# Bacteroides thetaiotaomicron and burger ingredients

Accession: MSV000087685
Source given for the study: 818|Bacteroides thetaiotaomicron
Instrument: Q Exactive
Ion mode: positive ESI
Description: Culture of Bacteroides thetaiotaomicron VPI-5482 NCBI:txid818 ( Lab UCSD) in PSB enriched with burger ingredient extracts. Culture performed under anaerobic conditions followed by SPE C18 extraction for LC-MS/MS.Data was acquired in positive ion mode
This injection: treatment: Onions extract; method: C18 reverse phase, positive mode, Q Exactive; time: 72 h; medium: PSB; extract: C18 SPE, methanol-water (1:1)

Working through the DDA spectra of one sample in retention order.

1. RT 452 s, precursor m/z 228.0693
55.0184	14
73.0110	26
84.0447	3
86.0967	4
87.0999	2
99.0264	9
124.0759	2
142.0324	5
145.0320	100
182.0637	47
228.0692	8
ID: The ion is C10H14NO3S+. Class: Carboxylic acids and derivatives. Confidence 0.96.
Peak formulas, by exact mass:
  m/z 55.0184 C3H3O+ loss of C7H11NO2S
  m/z 73.0110 C3H5S+ loss of C7H9NO3
  m/z 99.0264 C5H7S+ loss of C5H7NO3
  m/z 142.0324 C6H8NOS+ loss of C4H6O2
  m/z 145.0320 C6H9O2S+ loss of C4H5NO
  m/z 182.0637 C9H12NOS+ loss of CH2O2
  m/z 228.0692 precursor
Ranked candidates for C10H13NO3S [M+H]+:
  C=CCSCC(NC(=O)C#CC)C(=O)O (in silico), p=13%
  not listed, p=87%

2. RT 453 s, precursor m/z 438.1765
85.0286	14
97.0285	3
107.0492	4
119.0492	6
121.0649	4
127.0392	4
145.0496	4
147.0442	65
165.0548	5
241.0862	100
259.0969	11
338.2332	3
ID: Ion C21H28NO9+, likely [M+NH4]+ of C21H24O9; structure open. Class: Stilbenes. Confidence 1.00.
Peak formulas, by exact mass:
  m/z 85.0286 C4H5O2+
  m/z 119.0492 C8H7O+
  m/z 121.0649 C8H9O+
  m/z 127.0392 C6H7O3+
  m/z 145.0496 C6H9O4+
  m/z 147.0442 C9H7O2+
  m/z 165.0548 C9H9O3+
  m/z 241.0862 C15H13O3+ loss of C6H15NO6
  m/z 259.0969 C15H15O4+ loss of C6H13NO5

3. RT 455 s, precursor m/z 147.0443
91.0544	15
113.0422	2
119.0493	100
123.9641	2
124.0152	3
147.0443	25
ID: The ion is C9H7O2+. Confidence 1.00.
Peak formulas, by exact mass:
  m/z 91.0544 C7H7+ loss of C2O2
  m/z 119.0493 C8H7O+ loss of CO
  m/z 147.0443 precursor

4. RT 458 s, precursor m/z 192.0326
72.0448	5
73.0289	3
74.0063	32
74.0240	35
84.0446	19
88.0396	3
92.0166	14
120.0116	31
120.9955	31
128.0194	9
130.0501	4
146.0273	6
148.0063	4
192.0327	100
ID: The ion is C6H10NO4S+. Class: Carboxylic acids and derivatives. Confidence 0.99.
Peak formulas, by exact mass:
  m/z 72.0448 C3H6NO+ loss of C3H4O3S
  m/z 73.0289 C3H5O2+ loss of C3H5NO2S
  m/z 74.0063 C2H4NS+ loss of C4H6O4
  m/z 74.0240 C2H4NO2+ loss of C4H6O2S
  m/z 84.0446 C4H6NO+ loss of C2H4O3S
  m/z 88.0396 C3H6NO2+ loss of C3H4O2S
  m/z 92.0166 C2H6NOS+ loss of C4H4O3
  m/z 120.0116 C3H6NO2S+ loss of C3H4O2
  m/z 120.9955 C3H5O3S+ loss of C3H5NO
  m/z 130.0501 C5H8NO3+ loss of CH2OS
  m/z 146.0273 C5H8NO2S+ loss of CH2O2
  m/z 148.0063 C4H6NO3S+ loss of C2H4O
  m/z 192.0327 precursor

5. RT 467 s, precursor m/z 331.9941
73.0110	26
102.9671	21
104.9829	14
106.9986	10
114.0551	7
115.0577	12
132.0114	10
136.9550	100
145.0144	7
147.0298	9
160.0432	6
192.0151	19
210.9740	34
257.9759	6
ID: No annotation.

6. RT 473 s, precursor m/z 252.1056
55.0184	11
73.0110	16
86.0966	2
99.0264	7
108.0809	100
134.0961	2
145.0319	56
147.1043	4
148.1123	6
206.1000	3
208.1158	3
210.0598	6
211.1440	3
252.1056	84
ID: The ion is C13H18NO2S+. Class: Carboxylic acids and derivatives. Confidence 0.97.
Peak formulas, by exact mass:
  m/z 55.0184 C3H3O+ loss of C10H15NOS
  m/z 73.0110 C3H5S+ loss of C10H13NO2
  m/z 99.0264 C5H7S+ loss of C8H11NO2
  m/z 108.0809 C7H10N+ loss of C6H8O2S
  m/z 145.0319 C6H9O2S+ loss of C7H9N
  m/z 148.1123 C10H14N+ loss of C3H4O2S
  m/z 252.1056 precursor

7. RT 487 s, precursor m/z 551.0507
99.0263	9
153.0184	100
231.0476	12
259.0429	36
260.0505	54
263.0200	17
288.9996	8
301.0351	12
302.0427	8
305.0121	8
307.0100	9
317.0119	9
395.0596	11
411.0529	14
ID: No annotation.

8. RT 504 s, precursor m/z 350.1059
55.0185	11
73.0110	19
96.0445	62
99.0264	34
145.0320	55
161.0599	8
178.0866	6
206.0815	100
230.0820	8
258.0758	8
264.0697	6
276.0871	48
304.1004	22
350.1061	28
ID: Ion C17H20NO5S+, likely [M+H]+ of C17H19NO5S; structure open. Confidence 0.70.
Peak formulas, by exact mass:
  m/z 55.0185 C3H3O+
  m/z 73.0110 C3H5S+
  m/z 96.0445 C5H6NO+
  m/z 99.0264 C5H7S+
  m/z 145.0320 C6H9O2S+
  m/z 161.0599 C10H9O2+ loss of C7H11NO3S
  m/z 178.0866 C10H12NO2+ loss of C7H8O3S
  m/z 206.0815 C11H12NO3+ loss of C6H8O2S
  m/z 230.0820 C13H12NO3+ loss of C4H8O2S
  m/z 258.0758 C14H12NO4+ loss of C3H8OS
  m/z 264.0697 C13H14NO3S+ loss of C4H6O2
  m/z 276.0871 C14H14NO5+ loss of C3H6S
  m/z 304.1004 C16H18NO3S+ loss of CH2O2
  m/z 350.1061 precursor
Ranked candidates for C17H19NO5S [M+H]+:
  C=CCSCC(NCc1cc(=O)oc2c(C)c(O)ccc12)C(=O)O (in silico), p=11%
  not listed, p=89%

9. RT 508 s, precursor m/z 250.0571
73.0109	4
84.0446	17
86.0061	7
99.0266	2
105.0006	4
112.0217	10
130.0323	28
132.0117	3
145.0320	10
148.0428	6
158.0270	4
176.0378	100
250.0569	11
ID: Level 4: C9H15NO3S2 | [M+H]+.
Peak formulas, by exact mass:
  m/z 73.0109 C3H5S+ loss of C6H11NO3S
  m/z 84.0446 C4H6NO+ loss of C5H10O2S2
  m/z 86.0061 C3H4NS+ loss of C6H12O3S
  m/z 112.0217 C5H6NS+ loss of C4H10O3S
  m/z 130.0323 C5H8NOS+ loss of C4H8O2S
  m/z 145.0320 C6H9O2S+ loss of C3H7NOS
  m/z 148.0428 C5H10NO2S+ loss of C4H6OS
  m/z 176.0378 C6H10NO3S+ loss of C3H6S
  m/z 250.0569 precursor

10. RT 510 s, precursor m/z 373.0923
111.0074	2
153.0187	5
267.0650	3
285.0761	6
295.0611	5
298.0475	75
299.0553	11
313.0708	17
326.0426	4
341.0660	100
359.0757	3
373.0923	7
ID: Ion C19H17O8+, likely [M+H]+ of C19H16O8; structure open. Confidence 0.82.
Peak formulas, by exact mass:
  m/z 153.0187 C7H5O4+
  m/z 285.0761 C16H13O5+ loss of C3H4O3
  m/z 295.0611 C17H11O5+ loss of C2H6O3
  m/z 298.0475 C16H10O6+•
  m/z 299.0553 C16H11O6+ loss of C3H6O2
  m/z 313.0708 C17H13O6+ loss of C2H4O2
  m/z 341.0660 C18H13O7+ loss of CH4O
  m/z 373.0923 precursor

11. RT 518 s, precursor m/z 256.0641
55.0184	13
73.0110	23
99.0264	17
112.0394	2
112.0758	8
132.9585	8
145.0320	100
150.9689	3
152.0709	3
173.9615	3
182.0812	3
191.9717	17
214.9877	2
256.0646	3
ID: Tentative composition C11H14NO4S+. Confidence 0.53.
Peak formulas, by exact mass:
  m/z 55.0184 C3H3O+
  m/z 73.0110 C3H5S+ loss of C8H9NO4
  m/z 99.0264 C5H7S+ loss of C6H7NO4
  m/z 112.0758 C6H10NO+ loss of C5H4O3S
  m/z 132.9585 C3HO4S+ loss of C8H13N
  m/z 145.0320 C6H9O2S+ loss of C5H5NO2
  m/z 256.0646 precursor

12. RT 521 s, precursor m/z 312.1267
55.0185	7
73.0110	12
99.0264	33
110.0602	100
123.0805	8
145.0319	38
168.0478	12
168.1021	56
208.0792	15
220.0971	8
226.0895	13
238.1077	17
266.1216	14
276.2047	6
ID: Ion C15H22NO4S+, likely [M+H]+ of C15H21NO4S; structure open. Class: Carboxylic acids and derivatives. Confidence 0.76.
Peak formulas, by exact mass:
  m/z 55.0185 C3H3O+
  m/z 73.0110 C3H5S+
  m/z 99.0264 C5H7S+
  m/z 110.0602 C6H8NO+
  m/z 123.0805 C8H11O+ loss of C7H11NO3S
  m/z 145.0319 C6H9O2S+ loss of C9H13NO2
  m/z 168.0478 C8H10NOS+ loss of C7H12O3
  m/z 168.1021 C9H14NO2+ loss of C6H8O2S
  m/z 208.0792 C11H14NOS+ loss of C4H8O3
  m/z 220.0971 C12H14NO3+ loss of C3H8OS
  m/z 226.0895 C11H16NO2S+ loss of C4H6O2
  m/z 238.1077 C12H16NO4+ loss of C3H6S
  m/z 266.1216 C14H20NO2S+ loss of CH2O2

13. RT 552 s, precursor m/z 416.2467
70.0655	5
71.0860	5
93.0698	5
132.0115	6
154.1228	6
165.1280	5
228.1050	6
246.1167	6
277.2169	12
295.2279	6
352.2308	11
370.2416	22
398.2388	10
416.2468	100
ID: Tentative composition C21H38NO5S+. Confidence 0.83.
Peak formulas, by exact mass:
  m/z 70.0655 C4H8N+
  m/z 71.0860 C5H11+
  m/z 93.0698 C7H9+
  m/z 132.0115 C4H6NO2S+
  m/z 154.1228 C9H16NO+
  m/z 165.1280 C11H17O+
  m/z 228.1050 C11H18NO2S+ loss of C10H20O3
  m/z 246.1167 C11H20NO3S+ loss of C10H18O2
  m/z 277.2169 C18H29O2+ loss of C3H9NO3S
  m/z 295.2279 C18H31O3+ loss of C3H7NO2S
  m/z 352.2308 C20H34NO2S+ loss of CH2O2 + H2O
  m/z 370.2416 C20H36NO3S+ loss of CH2O2
  m/z 416.2468 precursor

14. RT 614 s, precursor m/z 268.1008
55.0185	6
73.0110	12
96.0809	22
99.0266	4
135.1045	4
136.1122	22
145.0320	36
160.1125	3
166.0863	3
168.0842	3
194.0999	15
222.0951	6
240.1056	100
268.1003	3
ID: Formula only (level 4): C13H17NO3S, [M+H]+.
Peak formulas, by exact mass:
  m/z 55.0185 C3H3O+
  m/z 73.0110 C3H5S+ loss of C10H13NO3
  m/z 96.0809 C6H10N+ loss of C7H8O3S
  m/z 99.0266 C5H7S+ loss of C8H11NO3
  m/z 136.1122 C9H14N+ loss of C4H4O3S
  m/z 145.0320 C6H9O2S+ loss of C7H9NO
  m/z 194.0999 C11H16NS+ loss of C2H2O3
  m/z 222.0951 C12H16NOS+ loss of CH2O2
  m/z 240.1056 C12H18NO2S+ loss of CO
  m/z 268.1003 precursor

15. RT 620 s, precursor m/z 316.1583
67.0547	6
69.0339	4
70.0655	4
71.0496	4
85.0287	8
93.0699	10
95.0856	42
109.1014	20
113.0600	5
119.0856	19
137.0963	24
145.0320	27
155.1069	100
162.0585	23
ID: Ion C15H26NO4S+, likely [M+H]+ of C15H25NO4S; structure open. Class: Carboxylic acids and derivatives. Confidence 0.81.
Peak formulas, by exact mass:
  m/z 67.0547 C5H7+
  m/z 69.0339 C4H5O+
  m/z 85.0287 C4H5O2+
  m/z 93.0699 C7H9+
  m/z 95.0856 C7H11+
  m/z 109.1014 C8H13+
  m/z 113.0600 C6H9O2+
  m/z 119.0856 C9H11+ loss of C6H15NO4S
  m/z 137.0963 C9H13O+ loss of C6H13NO3S
  m/z 145.0320 C6H9O2S+ loss of C9H17NO2
  m/z 155.1069 C9H15O2+ loss of C6H11NO2S
  m/z 162.0585 C6H12NO2S+ loss of C9H14O2
Ranked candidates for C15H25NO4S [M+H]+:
  C=CCSCC(NC(=O)CCC(=O)CCC(C)C)C(=O)O (in silico), p=10%
  not listed, p=90%

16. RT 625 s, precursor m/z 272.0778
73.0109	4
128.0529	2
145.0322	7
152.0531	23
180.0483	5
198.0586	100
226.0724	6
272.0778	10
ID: Ion C12H18NO2S2+, likely [M+H]+ of C12H17NO2S2; structure open. Confidence 0.82.
Peak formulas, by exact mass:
  m/z 145.0322 C6H9O2S+ loss of C6H9NS
  m/z 152.0531 C8H10NS+ loss of C4H8O2S
  m/z 180.0483 C9H10NOS+ loss of C3H8OS
  m/z 198.0586 C9H12NO2S+ loss of C3H6S
  m/z 226.0724 C11H16NS2+ loss of CH2O2
  m/z 272.0778 precursor

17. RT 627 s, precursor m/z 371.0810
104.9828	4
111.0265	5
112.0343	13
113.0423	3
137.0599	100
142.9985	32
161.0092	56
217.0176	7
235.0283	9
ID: No annotation.

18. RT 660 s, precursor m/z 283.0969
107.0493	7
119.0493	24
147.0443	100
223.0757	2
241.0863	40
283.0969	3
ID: The ion is C17H15O4+. Confidence 1.00.
Peak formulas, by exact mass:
  m/z 107.0493 C7H7O+ loss of C10H8O3
  m/z 119.0493 C8H7O+ loss of C9H8O3
  m/z 147.0443 C9H7O2+ loss of C8H8O2
  m/z 241.0863 C15H13O3+ loss of C2H2O
  m/z 283.0969 precursor

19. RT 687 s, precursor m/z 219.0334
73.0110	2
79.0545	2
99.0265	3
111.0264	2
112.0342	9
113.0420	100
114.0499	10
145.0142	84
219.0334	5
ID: The ion is C9H15S3+. Confidence 0.98.
Peak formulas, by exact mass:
  m/z 113.0420 C6H9S+ loss of C3H6S2
  m/z 145.0142 C6H9S2+ loss of C3H6S
  m/z 219.0334 precursor
Ranked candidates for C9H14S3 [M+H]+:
  2-[(prop-2-enyldisulfanyl)methyl]-3,4-dihydro-2H-thiopyran, C=CCSSCC1CCC=CS1, p=20%
  3-[(prop-2-enyldisulfanyl)methyl]-3,4-dihydro-2H-thiopyran, C=CCSSCC1CC=CSC1, p=4%
  not listed, p=76%

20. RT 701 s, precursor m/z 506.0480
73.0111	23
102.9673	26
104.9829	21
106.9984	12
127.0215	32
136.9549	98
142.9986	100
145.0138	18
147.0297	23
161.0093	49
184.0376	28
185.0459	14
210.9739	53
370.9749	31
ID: No annotation.

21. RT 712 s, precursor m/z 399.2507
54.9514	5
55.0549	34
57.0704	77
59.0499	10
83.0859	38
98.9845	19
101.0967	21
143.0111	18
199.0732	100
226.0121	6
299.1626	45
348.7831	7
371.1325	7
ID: The ion is C18H40O7P+. Class: Organic phosphoric acids and derivatives. Confidence 1.00.
Peak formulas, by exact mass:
  m/z 55.0549 C4H7+
  m/z 57.0704 C4H9+
  m/z 59.0499 C3H7O+
  m/z 83.0859 C6H11+
  m/z 98.9845 H4O4P+
  m/z 101.0967 C6H13O+
  m/z 143.0111 C2H8O5P+
  m/z 199.0732 C6H16O5P+
  m/z 299.1626 C12H28O6P+ loss of C6H12O
